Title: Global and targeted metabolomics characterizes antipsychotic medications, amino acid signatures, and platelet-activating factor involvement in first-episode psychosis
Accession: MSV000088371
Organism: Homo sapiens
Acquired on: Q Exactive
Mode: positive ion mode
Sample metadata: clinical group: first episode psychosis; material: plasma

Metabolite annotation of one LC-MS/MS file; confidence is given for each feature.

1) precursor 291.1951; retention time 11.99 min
53.039 <69> (C4H5+); 57.070 <130> (C4H9+); 65.039 <103> (C5H5+); 91.054 <154> (C7H7+); 95.049 <71> (C6H7O+); 115.054 <112> (C9H7+); 233.154 <169> (C15H21O2+); 249.185 <999> (C16H25O2+); 250.188 <141>; 291.195 <990> (precursor)
Call: Composition C18H27O3+; not identified further.
Structure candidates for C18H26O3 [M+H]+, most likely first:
  1-(3,5-ditert-butyl-4-hydroxyphenyl)butane-1,3-dione, CC(=O)CC(=O)c1cc(C(C)(C)C)c(O)c(C(C)(C)C)c1: 18%
  prop-2-enyl 3,5-ditert-butyl-4-hydroxybenzoate, C=CCOC(=O)c1cc(C(C)(C)C)c(O)c(C(C)(C)C)c1: 4%
  CC(=O)Oc1c(C(C)(C)C)cc(C(C)=O)cc1C(C)(C)C (in silico): 3%
  not listed: 75%

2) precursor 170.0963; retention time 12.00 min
50.016 <144> (C4H2+•); 51.023 <96> (C4H3+); 55.055 <833> (C4H7+); 55.935 <101>; 57.070 <85>; 60.958 <127>; 65.039 <273> (C5H5+); 69.070 <134>; 72.045 <938>; 89.071 <491>; 92.049 <98> (C6H6N+); 93.057 <999> (C6H7N+•); 95.049 <139>; 170.096 <672> (precursor)
Call: Composition C12H12N+; not identified further.

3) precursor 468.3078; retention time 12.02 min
56.050 <131> (C3H6N+); 58.066 <62> (C3H8N+); 60.081 <251> (C3H10N+); 71.073 <338>; 86.096 <367> (C5H12N+); 98.984 <265> (H4O4P+); 104.107 <999> (C5H14NO+); 105.110 <56>; 125.000 <112> (C2H6O4P+); 184.073 <791> (C5H15NO4P+); 468.308 <495> (precursor)
Call: Lipid: LPC 14:0 (C22H46NO7P, [M+H]+).

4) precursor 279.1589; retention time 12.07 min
55.935 <64>; 56.965 <667>; 57.070 <137> (C4H9+); 67.054 <62> (C5H7+); 71.086 <49> (C5H11+); 149.023 <999> (C8H5O3+); 167.034 <44> (C8H7O4+); 231.996 <178>; 250.006 <141>
Call: C16H23O4+; most likely C16H22O4 as [M+H]+. No structure assigned.
Structure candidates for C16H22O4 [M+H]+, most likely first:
  Dibutyl phthalate, CCCCOC(=O)c1ccccc1C(=O)OCCCC: 6%
  Diisobutyl phthalate, CC(C)COC(=O)c1ccccc1C(=O)OCC(C)C: 5%
  Octyl hydrogen phthalate, CCCCCCCCOC(=O)c1ccccc1C(=O)O: 5%
  MEHP, CCCCC(CC)COC(=O)c1ccccc1C(=O)O: 5%
  not listed: 79%

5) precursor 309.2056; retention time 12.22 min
53.039 <45> (C4H5+); 71.086 <109> (C5H11+); 123.044 <56> (C7H7O2+); 193.122 <999> (C12H17O2+); 194.126 <104>; 291.197 <44>
Call: Tentative composition C18H29O4+.

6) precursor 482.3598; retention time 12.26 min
56.050 <50> (C3H6N+); 58.066 <48> (C3H8N+); 60.081 <175> (C3H10N+); 71.073 <212>; 86.096 <255> (C5H12N+); 98.984 <155> (H4O4P+); 104.107 <999> (C5H14NO+); 125.000 <52> (C2H6O4P+); 184.073 <41> (C5H15NO4P+); 482.361 <302> (precursor)
Call: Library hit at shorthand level: LPC O-16:0 | C24H52NO6P | [M+H]+.

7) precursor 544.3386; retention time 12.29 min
60.081 <140> (C3H10N+); 71.073 <275>; 86.096 <330> (C5H12N+); 91.924 <58>; 98.984 <282> (H4O4P+); 125.000 <161> (C2H6O4P+); 184.073 <999> (C5H15NO4P+); 544.343 <238> (precursor)
Call: Composition C28H51NO7P+; not identified further. Likely class: Glycerophospholipids.

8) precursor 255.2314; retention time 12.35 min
50.016 <395> (C4H2+•); 51.023 <887> (C4H3+); 53.039 <565> (C4H5+); 55.055 <248> (C4H7+); 56.965 <136>; 57.070 <406> (C4H9+); 69.070 <162> (C5H9+); 71.086 <141> (C5H11+); 91.923 <120>; 95.049 <999> (C6H7O+); 105.045 <149>; 141.001 <468>; 158.027 <691>; 214.090 <462>
Call: Composition C16H31O2+; not identified further.

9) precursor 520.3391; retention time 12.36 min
60.081 <114> (C3H10N+); 71.073 <198>; 86.096 <233> (C5H12N+); 91.924 <46>; 98.984 <171> (H4O4P+); 104.107 <44> (C5H14NO+); 125.000 <114> (C2H6O4P+); 184.073 <999> (C5H15NO4P+); 520.339 <148> (precursor)
Call: [M+H]+ of LPC 18:2, C26H50NO7P (rule-based lipid annotation).

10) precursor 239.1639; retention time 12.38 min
51.023 <63> (C4H3+); 55.018 <78> (C3H3O+); 57.070 <104> (C4H9+); 67.054 <70> (C5H7+); 79.054 <59> (C6H7+); 81.070 <68> (C6H9+); 95.085 <127> (C7H11+); 109.065 <163> (C7H9O+); 119.085 <57> (C9H11+); 123.080 <286> (C8H11O+); 179.143 <999> (C12H19O+); 180.146 <107>; 193.159 <63> (C13H21O+); 239.164 <683> (precursor)
Call: Composition C14H23O3+; not identified further.

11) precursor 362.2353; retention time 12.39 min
55.018 <46> (C3H3O+); 55.055 <124> (C4H7+); 57.070 <585> (C4H9+); 58.995 <269> (C2H3S+); 69.070 <129> (C5H9+); 71.086 <303> (C5H11+); 76.022 <101> (C2H6NS+); 85.101 <151> (C6H13+); 97.101 <133> (C7H13+); 105.000 <999> (C3H5O2S+); 111.117 <96> (C8H15+); 130.032 <88> (C5H8NOS+); 273.189 <152> (C15H29O2S+); 362.236 <617> (precursor)
Call: C18H36NO4S+; most likely C18H35NO4S as [M+H]+. No structure assigned. Likely class: Carboxylic acids and derivatives.
Structure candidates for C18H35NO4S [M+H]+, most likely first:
  CCCCCCCCCCCCOC(=O)CCSCC(N)C(=O)O (in silico): 22%
  not listed: 78%

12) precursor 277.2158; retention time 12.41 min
51.023 <287> (C4H3+); 55.055 <257> (C4H7+); 56.965 <595>; 67.054 <685> (C5H7+); 79.054 <622> (C6H7+); 81.070 <445> (C6H9+); 91.054 <238> (C7H7+); 93.070 <586> (C7H9+); 107.086 <295> (C8H11+); 121.101 <588> (C9H13+); 135.117 <233> (C10H15+); 231.995 <275>; 250.005 <372>; 277.216 <999> (precursor)
Call: Composition C18H29O2+; not identified further.

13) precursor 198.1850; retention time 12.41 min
53.003 <61> (C3HO+); 53.039 <29> (C4H5+); 55.018 <53> (C3H3O+); 55.055 <271> (C4H7+); 57.070 <110> (C4H9+); 67.054 <27> (C5H7+); 69.070 <112> (C5H9+); 74.096 <31> (C4H12N+); 79.054 <21> (C6H7+); 83.086 <57> (C6H11+); 95.049 <66> (C6H7O+); 95.086 <26> (C7H11+); 141.000 <59>; 198.185 <999> (precursor)
Call: C12H24NO+; most likely C12H23NO as [M+H]+. No structure assigned.
Structure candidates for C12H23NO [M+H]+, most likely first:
  Azacyclotridecan-2-one, O=C1CCCCCCCCCCCN1: 31%
  not listed: 69%

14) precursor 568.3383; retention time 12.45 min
60.081 <73> (C3H10N+); 71.073 <169>; 86.096 <276> (C5H12N+); 98.984 <250> (H4O4P+); 124.999 <143> (C2H6O4P+); 184.073 <999> (C5H15NO4P+); 568.337 <145> (precursor)
Call: Lipid: LPC 22:6 (C30H50NO7P, [M+H]+).

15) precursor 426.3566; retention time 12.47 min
55.055 <49> (C4H7+); 56.050 <47>; 56.965 <206>; 60.081 <153> (C3H10N+); 67.054 <41> (C5H7+); 71.073 <164>; 81.070 <43> (C6H9+); 85.028 <999> (C4H5O2+); 86.096 <190>; 184.075 <42>; 426.357 <362> (precursor)
Call: [M+H]+ of C25H47NO4. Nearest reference: CAR 18:1; the fit is partial. Class: acylcarnitine.

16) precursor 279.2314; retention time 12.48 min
55.055 <277> (C4H7+); 56.965 <663>; 57.070 <86> (C4H9+); 67.054 <999> (C5H7+); 69.070 <102> (C5H9+); 81.070 <846> (C6H9+); 83.085 <88> (C6H11+); 93.070 <107> (C7H9+); 95.085 <585> (C7H11+); 109.101 <129> (C8H13+); 123.117 <102> (C9H15+); 137.133 <120> (C10H17+); 149.023 <102>; 279.231 <237> (precursor)
Call: Composition C18H31O2+; not identified further. Likely class: Fatty Acyls.

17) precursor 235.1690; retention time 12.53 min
51.023 <72> (C4H3+); 53.003 <42> (C3HO+); 57.070 <954> (C4H9+); 179.106 <80> (C11H15O2+); 235.169 <999> (precursor)
Call: Composition C15H23O2+; not identified further.

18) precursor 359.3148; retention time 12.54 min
55.055 <135> (C4H7+); 57.070 <999> (C4H9+); 67.055 <283> (C5H7+); 71.086 <543> (C5H11+); 81.070 <351> (C6H9+); 85.101 <233> (C6H13+); 91.923 <174>; 95.086 <381> (C7H11+); 97.101 <277> (C7H13+); 109.101 <121> (C8H13+); 184.073 <137>; 267.269 <294> (C18H35O+); 341.305 <686> (C21H41O3+); 342.308 <102>
Call: [M+H]+ of C21H42O4. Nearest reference: MG 18:0; the fit is partial.

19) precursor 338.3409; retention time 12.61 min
55.055 <604> (C4H7+); 57.070 <613> (C4H9+); 67.054 <111> (C5H7+); 69.070 <683> (C5H9+); 71.086 <238> (C5H11+); 81.070 <186> (C6H9+); 83.086 <249> (C6H11+); 86.096 <95>; 95.086 <89> (C7H11+); 97.101 <241> (C7H13+); 107.085 <108> (C8H11+); 184.073 <288>; 321.315 <102>; 338.341 <999> (precursor)
Call: Tentative: FA 22:1 amide (C22H43NO, [M+H]+). Compound class: fatty acid amide.

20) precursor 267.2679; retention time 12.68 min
53.003 <46>; 55.054 <305> (C4H7+); 57.070 <999> (C4H9+); 67.054 <286> (C5H7+); 69.070 <120> (C5H9+); 71.086 <434> (C5H11+); 81.070 <256> (C6H9+); 83.085 <154> (C6H11+); 85.101 <215> (C6H13+); 95.086 <348> (C7H11+); 97.101 <176> (C7H13+); 109.101 <167> (C8H13+); 137.132 <40> (C10H17+)
Call: Composition C18H35O+; not identified further. Likely class: Fatty Acyls.

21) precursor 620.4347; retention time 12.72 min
57.070 <999> (C4H9+); 87.044 <106> (C4H7O2+); 89.060 <940> (C4H9O2+); 91.054 <102> (C7H7+); 119.085 <74> (C9H11+); 121.065 <91> (C8H9O+); 133.086 <923> (C6H13O3+); 165.090 <83> (C10H13O2+); 175.097 <77> (C8H15O4+); 177.112 <220> (C8H17O4+); 233.190 <74> (C16H25O+); 277.216 <313> (C18H29O2+); 603.411 <84> (C32H59O10+); 620.436 <643> (precursor)
Call: Level 3: related to the [M+NH4]+ ion of Nonoxynol-9, CCCCCCCCCc1ccc(OCCOCCOCCOCCOCCOCCOCCOCCOCCO)cc1, with -CH2 (-14.0157 Da). Ion C32H62NO10+, neutral C32H58O10. Probably one CH2 fewer (demethylated form or lower homolog); the site is not known. The formula is firmer than the structure.

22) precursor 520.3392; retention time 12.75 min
56.050 <44> (C3H6N+); 60.081 <89> (C3H10N+); 71.073 <199>; 86.096 <256> (C5H12N+); 98.984 <230> (H4O4P+); 125.000 <108> (C2H6O4P+); 184.073 <999> (C5H15NO4P+); 520.340 <187> (precursor)
Call: lysophosphatidylcholine; LPC 18:2; C26H50NO7P; [M+H]+.

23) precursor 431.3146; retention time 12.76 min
53.039 <178> (C4H5+); 55.055 <360> (C4H7+); 67.054 <217> (C5H7+); 69.070 <147> (C5H9+); 79.054 <264> (C6H7+); 81.070 <188> (C6H9+); 91.054 <394> (C7H7+); 95.049 <150> (C6H7O+); 97.065 <593> (C6H9O+); 105.070 <183> (C8H9+); 177.128 <180> (C12H17O+); 395.295 <204> (C27H39O2+); 413.306 <156> (C27H41O3+); 431.316 <999> (precursor)
Call: Composition C27H43O4+; not identified further. Likely class: Steroids and steroid derivatives.

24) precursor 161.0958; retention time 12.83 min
50.015 <356> (C4H2+•); 51.023 <321> (C4H3+); 53.002 <86> (C3HO+); 53.039 <179> (C4H5+); 91.054 <126> (C7H7+); 95.049 <302> (C6H7O+); 103.054 <47> (C8H7+); 105.070 <288> (C8H9+); 121.065 <210> (C8H9O+); 131.049 <177> (C9H7O+); 133.101 <59> (C10H13+); 145.065 <108> (C10H9O+); 146.072 <102> (C10H10O+•); 161.096 <999> (precursor)
Call: Composition C11H13O+; not identified further.

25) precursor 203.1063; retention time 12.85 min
50.016 <159> (C4H2+•); 51.023 <365> (C4H3+); 63.023 <123> (C5H3+); 91.054 <135> (C7H7+); 95.049 <139> (C6H7O+); 105.070 <238> (C8H9+); 115.054 <133> (C9H7+); 121.065 <215> (C8H9O+); 142.078 <109> (C11H10+•); 145.065 <163> (C10H9O+); 146.073 <198> (C10H10O+•); 161.096 <670> (C11H13O+); 185.096 <150> (C13H13O+); 203.106 <999> (precursor)
Call: Composition C13H15O2+; not identified further.

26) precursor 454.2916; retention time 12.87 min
55.055 <68> (C4H7+); 57.070 <305> (C4H9+); 62.060 <999> (C2H8NO+); 67.054 <73> (C5H7+); 71.086 <145> (C5H11+); 95.086 <54> (C7H11+); 98.984 <83> (H4O4P+); 155.010 <78> (C3H8O5P+); 282.279 <68> (C18H36NO+); 313.273 <993> (C19H37O3+); 314.277 <154>; 436.281 <397> (C21H43NO6P+); 437.285 <50>; 454.292 <742> (precursor)
Call: lysophosphatidylethanolamine; LPE 16:0; C21H44NO7P; [M+H]+. The spectrum gives chain length, not branching or attachment site.

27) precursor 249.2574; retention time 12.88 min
55.055 <416> (C4H7+); 55.935 <249>; 57.070 <534> (C4H9+); 57.935 <597>; 59.930 <200>; 67.054 <999> (C5H7+); 71.086 <273> (C5H11+); 81.070 <841> (C6H9+); 83.086 <205> (C6H11+); 91.924 <242>; 95.086 <960> (C7H11+); 109.101 <501> (C8H13+); 188.000 <274>; 190.000 <255>
Call: Composition C18H33+; not identified further.

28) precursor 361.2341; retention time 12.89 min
55.055 <199> (C4H7+); 57.070 <999> (C4H9+); 58.074 <273>; 67.054 <205> (C5H7+); 71.086 <618> (C5H11+); 81.070 <242> (C6H9+); 85.101 <255> (C6H13+); 95.086 <382> (C7H11+); 96.089 <175>; 109.101 <186> (C8H13+); 268.271 <332>; 342.308 <867>; 343.311 <213>; 361.233 <227> (precursor)
Call: Composition C20H34NaO4+; not identified further. This ion alone may not settle the call.

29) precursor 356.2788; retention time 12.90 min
57.070 <74> (C4H9+); 70.065 <570> (C4H8N+); 82.065 <77> (C5H8N+); 100.076 <309> (C5H10NO+); 121.065 <43> (C8H9O+); 128.071 <999> (C6H10NO2+); 129.074 <50>; 142.086 <97> (C7H12NO2+); 184.073 <84>; 227.128 <51> (C12H19O4+); 310.274 <86> (C19H36NO2+); 356.279 <621> (precursor)
Call: Composition C20H38NO4+; not identified further. Likely class: Carboxylic acids and derivatives.

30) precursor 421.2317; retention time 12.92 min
146.982 <286> (C2H5NaO4P+); 203.044 <17> (C6H13NaO4P+); 221.055 <73> (C6H15NaO5P+); 321.144 <95> (C12H27NaO6P+); 421.232 <999> (precursor)
Call: C18H39NaO7P+; most likely C18H39O7P as [M+Na]+. No structure assigned. Likely class: Organic phosphoric acids and derivatives.
Structure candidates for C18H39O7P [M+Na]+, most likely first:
  Tri(butoxyethyl)phosphate, CCCCOCCOP(=O)(OCCOCCCC)OCCOCCCC: 17%
  not listed: 83%

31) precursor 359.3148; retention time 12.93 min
55.054 <190> (C4H7+); 57.070 <874> (C4H9+); 67.054 <211> (C5H7+); 71.086 <598> (C5H11+); 81.070 <276> (C6H9+); 83.086 <216> (C6H11+); 85.101 <242> (C6H13+); 91.923 <166>; 95.085 <360> (C7H11+); 97.101 <214> (C7H13+); 109.101 <236> (C8H13+); 267.268 <354> (C18H35O+); 341.305 <999> (C21H41O3+); 342.309 <185>
Call: Lipid MG 18:0 (C21H42O4, [M+H]+), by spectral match.

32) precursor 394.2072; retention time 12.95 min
55.055 <295> (C4H7+); 57.070 <311> (C4H9+); 58.995 <185> (C2H3S+); 69.070 <293> (C5H9+); 71.085 <138> (C5H11+); 74.006 <908> (C2H4NS+); 83.085 <151> (C6H11+); 97.101 <227> (C7H13+); 111.117 <172> (C8H15+); 118.962 <126> (C3H3OS2+); 120.011 <235> (C3H6NO2S+); 120.977 <150> (C3H5OS2+); 184.074 <138>; 394.208 <999> (precursor)
Call: C18H36NO4S2+; most likely C18H35NO4S2 as [M+H]+. No structure assigned.
Structure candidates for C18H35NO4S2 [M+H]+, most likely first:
  CCCCCCCCCCCCOC(=O)CCSSCC(N)C(=O)O (in silico): 21%
  not listed: 79%

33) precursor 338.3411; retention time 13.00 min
55.055 <435> (C4H7+); 57.070 <475> (C4H9+); 67.054 <123> (C5H7+); 69.070 <466> (C5H9+); 71.086 <191> (C5H11+); 81.070 <216> (C6H9+); 83.085 <278> (C6H11+); 95.085 <171> (C7H11+); 97.101 <286> (C7H13+); 107.086 <70> (C8H11+); 109.101 <68> (C8H13+); 111.116 <72> (C8H15+); 321.315 <228>; 338.342 <999> (precursor)
Call: Level 3: C22H43NO | [M+H]+ | FA 22:1 amide or isomer. Class: fatty acid amide.
